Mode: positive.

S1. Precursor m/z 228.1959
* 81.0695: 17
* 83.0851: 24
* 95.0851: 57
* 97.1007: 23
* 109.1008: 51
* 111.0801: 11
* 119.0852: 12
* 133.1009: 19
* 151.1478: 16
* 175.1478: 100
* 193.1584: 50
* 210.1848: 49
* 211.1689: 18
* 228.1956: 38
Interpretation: The ion is C13H26NO2+. Class: Fatty Acyls. Retention 647 s.
Assigned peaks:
81.0695 C6H9+
83.0851 C6H11+
95.0851 C7H11+
97.1007 C7H13+
109.1008 C8H13+
111.0801 C7H11O+
119.0852 C9H11+
133.1009 C10H13+
151.1478 C11H19+
175.1478 C13H19+
193.1584 C13H21O+
210.1848 C13H24NO+
211.1689 C13H23O2+
228.1956 C13H26NO2+ (precursor)

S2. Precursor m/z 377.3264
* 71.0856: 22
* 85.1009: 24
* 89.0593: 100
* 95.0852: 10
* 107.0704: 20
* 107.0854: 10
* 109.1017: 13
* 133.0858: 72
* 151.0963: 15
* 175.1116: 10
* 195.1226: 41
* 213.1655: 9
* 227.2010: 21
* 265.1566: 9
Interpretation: Ion C21H45O5+, likely [M+H]+ of C21H44O5; structure open. Class: Organooxygen compounds. Retention 629 s.
Assigned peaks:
71.0856 C5H11+
85.1009 C6H13+
95.0852 C7H11+
107.0704 C4H11O3+
107.0854 C8H11+
109.1017 C8H13+
151.0963 C6H15O4+
195.1226 C8H19O5+
Possible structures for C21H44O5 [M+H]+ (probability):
2-[2-[2-(2-tridecoxyethoxy)ethoxy]ethoxy]ethanol, CCCCCCCCCCCCCOCCOCCOCCOCCO (0.51)
not listed (0.49)

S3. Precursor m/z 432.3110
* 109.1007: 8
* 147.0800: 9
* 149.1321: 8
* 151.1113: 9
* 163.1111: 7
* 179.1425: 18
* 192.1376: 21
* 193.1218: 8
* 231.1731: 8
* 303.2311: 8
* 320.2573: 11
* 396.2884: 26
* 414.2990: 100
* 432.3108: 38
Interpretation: The ion is C26H42NO4+. Retention 633 s.
Assigned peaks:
109.1007 C8H13+
147.0800 C10H11O+
149.1321 C11H17+
151.1113 C10H15O+
163.1111 C11H15O+
179.1425 C12H19O+
192.1376 C12H18NO+
193.1218 C12H17O2+
231.1731 C16H23O+
303.2311 C20H31O2+
320.2573 C20H34NO2+
396.2884 C26H38NO2+
414.2990 C26H40NO3+
432.3108 C26H42NO4+ (precursor)

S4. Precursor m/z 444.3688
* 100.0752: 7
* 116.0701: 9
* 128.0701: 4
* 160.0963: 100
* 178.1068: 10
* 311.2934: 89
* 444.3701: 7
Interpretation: Formula only (level 4): ion C25H50NO5+; adduct uncertain. Retention 650 s.
Assigned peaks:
160.0963 C7H14NO3+
178.1068 C7H16NO4+
311.2934 C20H39O2+
444.3701 C25H50NO5+ (precursor)

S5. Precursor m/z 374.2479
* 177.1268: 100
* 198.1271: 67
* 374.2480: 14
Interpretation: The ion is C26H32NO+. Class: Benzene and substituted derivatives. Retention 658 s.
Assigned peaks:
177.1268 C12H17O+
198.1271 C14H16N+
374.2480 C26H32NO+ (precursor)

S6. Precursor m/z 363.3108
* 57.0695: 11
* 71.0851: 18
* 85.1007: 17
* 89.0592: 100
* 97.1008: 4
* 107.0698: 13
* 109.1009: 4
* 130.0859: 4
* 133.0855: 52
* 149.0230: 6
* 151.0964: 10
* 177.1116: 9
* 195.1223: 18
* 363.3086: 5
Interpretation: [M+H]+ of C20H42O5. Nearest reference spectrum 3,6,9,12-Tetraoxatetracosan-1-ol, CCCCCCCCCCCCOCCOCCOCCOCCO; the fit is partial, so an isomer is as likely. Branching and double-bond position are not determined by this spectrum. Retention 651 s.
Assigned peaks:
57.0695 C4H9+
71.0851 C5H11+
85.1007 C6H13+
97.1008 C7H13+
107.0698 C4H11O3+
151.0964 C6H15O4+
195.1223 C8H19O5+
363.3086 C20H43O5+ (precursor)

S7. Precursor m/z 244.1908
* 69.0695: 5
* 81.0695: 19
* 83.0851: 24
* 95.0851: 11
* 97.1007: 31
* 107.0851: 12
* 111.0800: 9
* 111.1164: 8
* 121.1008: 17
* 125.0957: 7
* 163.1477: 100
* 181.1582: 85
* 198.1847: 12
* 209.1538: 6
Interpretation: The ion is C13H26NO3+. Retention 647 s.
Assigned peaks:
69.0695 C5H9+
81.0695 C6H9+
83.0851 C6H11+
95.0851 C7H11+
97.1007 C7H13+
107.0851 C8H11+
111.0800 C7H11O+
111.1164 C8H15+
121.1008 C9H13+
125.0957 C8H13O+
163.1477 C12H19+
181.1582 C12H21O+
198.1847 C12H24NO+
209.1538 C13H21O2+

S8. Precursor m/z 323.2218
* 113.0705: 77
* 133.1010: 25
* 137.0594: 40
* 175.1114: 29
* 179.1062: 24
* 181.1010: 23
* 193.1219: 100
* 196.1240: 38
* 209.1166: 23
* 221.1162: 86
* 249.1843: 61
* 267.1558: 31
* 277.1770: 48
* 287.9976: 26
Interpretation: The ion is C19H31O4+. Retention 618 s.
Assigned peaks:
133.1010 C10H13+
137.0594 C8H9O2+
175.1114 C12H15O+
179.1062 C11H15O2+
193.1219 C12H17O2+
209.1166 C12H17O3+
221.1162 C13H17O3+
249.1843 C16H25O2+

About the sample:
Source given for the study: environmental samples
Acquired on: LTQ Orbitrap Elite
Preparation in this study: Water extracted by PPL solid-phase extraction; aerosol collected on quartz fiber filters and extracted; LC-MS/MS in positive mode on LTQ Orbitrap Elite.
Extract: PPL solid-phase extraction
Method: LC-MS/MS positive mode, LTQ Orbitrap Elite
Setting: surf zone
Material: seawater or river water
Latitude and longitude as deposited: 32.87 N, 117.26 W
Study: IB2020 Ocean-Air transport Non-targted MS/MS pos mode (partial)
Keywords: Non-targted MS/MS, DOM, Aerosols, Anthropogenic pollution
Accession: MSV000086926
